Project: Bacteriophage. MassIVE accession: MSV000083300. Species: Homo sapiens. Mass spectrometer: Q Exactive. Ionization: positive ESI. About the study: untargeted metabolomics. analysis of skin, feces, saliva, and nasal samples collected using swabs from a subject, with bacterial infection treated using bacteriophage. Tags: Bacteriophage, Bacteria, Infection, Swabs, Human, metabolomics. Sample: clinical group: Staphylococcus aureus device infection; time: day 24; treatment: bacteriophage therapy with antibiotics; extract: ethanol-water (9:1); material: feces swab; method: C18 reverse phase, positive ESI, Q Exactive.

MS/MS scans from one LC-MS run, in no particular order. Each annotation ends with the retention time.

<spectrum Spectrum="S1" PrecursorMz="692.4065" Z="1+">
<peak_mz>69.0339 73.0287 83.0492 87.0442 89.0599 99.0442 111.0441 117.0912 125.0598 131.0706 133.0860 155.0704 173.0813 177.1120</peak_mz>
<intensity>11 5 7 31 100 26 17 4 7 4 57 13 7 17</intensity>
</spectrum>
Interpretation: Fragments: 177.1120 C8H17O4+, 133.0860 C6H13O3+, 111.0441 C6H7O2+, 99.0442 C5H7O2+, 89.0599 C4H9O2+, 87.0442 C4H7O2+. Likely formula C30H58O16 ([M+NH4]+, ion C30H62NO16+). Retention time: 2.82 min.

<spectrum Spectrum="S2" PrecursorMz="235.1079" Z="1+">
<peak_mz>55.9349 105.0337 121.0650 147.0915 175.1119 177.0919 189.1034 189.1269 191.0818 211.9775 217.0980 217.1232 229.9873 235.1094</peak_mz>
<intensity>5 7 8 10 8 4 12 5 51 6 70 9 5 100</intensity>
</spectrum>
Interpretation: Likely formula C12H14N2O3 ([M+H]+, ion C12H15N2O3+). Retention time: 2.66 min.
Candidates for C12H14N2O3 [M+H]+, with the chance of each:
  4-(2-hydroxyethyl)-6,7-dimethyl-1H-quinoxaline-2,3-dione, Cc1cc2[nH]c(=O)c(=O)n(CCO)c2cc1C 0.29
  not listed 0.71

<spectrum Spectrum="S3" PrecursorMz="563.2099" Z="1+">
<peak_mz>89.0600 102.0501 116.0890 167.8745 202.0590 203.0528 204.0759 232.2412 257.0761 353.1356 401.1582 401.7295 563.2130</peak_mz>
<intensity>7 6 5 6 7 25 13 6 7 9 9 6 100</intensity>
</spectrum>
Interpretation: The ion is C26H36NaO12+. Retention time: 2.59 min.

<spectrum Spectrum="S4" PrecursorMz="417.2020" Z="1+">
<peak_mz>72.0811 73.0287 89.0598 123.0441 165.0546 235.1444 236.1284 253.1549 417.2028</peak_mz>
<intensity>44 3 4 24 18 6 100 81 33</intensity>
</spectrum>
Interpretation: Fragment formulas: 253.1549 C13H21N2O3+, 236.1284 C13H18NO3+. Likely formula C22H28N2O6 ([M+H]+, ion C22H29N2O6+). Retention time: 2.56 min.
Candidates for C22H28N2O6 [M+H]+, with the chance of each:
  O=C(CCc1ccc(O)c(O)c1)NCCCCNC(=O)CCc1ccc(O)c(O)c1 (in silico) 0.20
  O=C(CCc1ccc(O)cc1O)NCCCCNC(=O)CCc1ccc(O)cc1O 0.04
  not listed 0.76

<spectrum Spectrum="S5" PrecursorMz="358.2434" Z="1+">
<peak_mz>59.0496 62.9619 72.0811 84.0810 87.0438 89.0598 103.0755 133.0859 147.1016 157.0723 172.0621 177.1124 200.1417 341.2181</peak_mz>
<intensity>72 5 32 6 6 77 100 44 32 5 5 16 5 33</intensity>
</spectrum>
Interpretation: The ion is C15H36NO8+. Retention time: 2.49 min.

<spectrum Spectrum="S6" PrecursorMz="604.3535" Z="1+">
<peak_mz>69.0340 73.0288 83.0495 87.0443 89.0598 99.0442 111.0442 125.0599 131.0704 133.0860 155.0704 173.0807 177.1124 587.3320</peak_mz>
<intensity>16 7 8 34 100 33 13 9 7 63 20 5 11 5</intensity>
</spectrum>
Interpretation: Main product ions: 133.0860 C6H13O3+, 89.0598 C4H9O2+. Likely formula C26H50O14 ([M+NH4]+, ion C26H54NO14+). Retention time: 2.70 min.

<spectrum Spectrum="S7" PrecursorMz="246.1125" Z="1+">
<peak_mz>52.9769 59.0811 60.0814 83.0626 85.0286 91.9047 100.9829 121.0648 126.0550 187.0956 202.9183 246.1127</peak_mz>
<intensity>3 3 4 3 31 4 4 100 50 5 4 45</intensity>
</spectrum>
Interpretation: Main product ions: 126.0550 C6H8NO2+, 121.0648 C8H9O+, 85.0286 C4H5O2+. The ion is C14H16NO3+. Retention time: 1.65 min.

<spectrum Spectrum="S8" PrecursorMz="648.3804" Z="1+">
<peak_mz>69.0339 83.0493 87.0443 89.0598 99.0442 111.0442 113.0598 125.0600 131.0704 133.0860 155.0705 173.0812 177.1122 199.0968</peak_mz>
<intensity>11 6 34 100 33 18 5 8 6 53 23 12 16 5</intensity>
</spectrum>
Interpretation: Likely formula C28H54O15 ([M+NH4]+, ion C28H58NO15+). Retention time: 2.76 min.
Candidates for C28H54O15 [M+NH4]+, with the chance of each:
  OCCOCCOCCOCCOCCOCCOC1COC2C(OCCOCCOCCOCCOCCO)COC12 (in silico) 0.14
  not listed 0.86

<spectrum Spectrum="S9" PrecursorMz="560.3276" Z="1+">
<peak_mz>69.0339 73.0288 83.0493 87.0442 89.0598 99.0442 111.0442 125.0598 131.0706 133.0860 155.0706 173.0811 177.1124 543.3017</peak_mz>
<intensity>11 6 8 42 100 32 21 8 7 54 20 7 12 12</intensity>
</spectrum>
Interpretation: Likely formula C24H46O13 ([M+NH4]+, ion C24H50NO13+). Retention time: 2.61 min.

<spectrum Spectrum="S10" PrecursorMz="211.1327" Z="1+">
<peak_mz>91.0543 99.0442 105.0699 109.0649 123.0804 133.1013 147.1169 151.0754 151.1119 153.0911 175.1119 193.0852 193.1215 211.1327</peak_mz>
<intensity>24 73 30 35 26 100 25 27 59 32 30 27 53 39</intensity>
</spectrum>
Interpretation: Level 3: C12H18O3 | [M+H]+ | Jasmonic acid or isomer | CCC=CCC1C(=O)CCC1CC(=O)O. Retention time: 2.31 min.
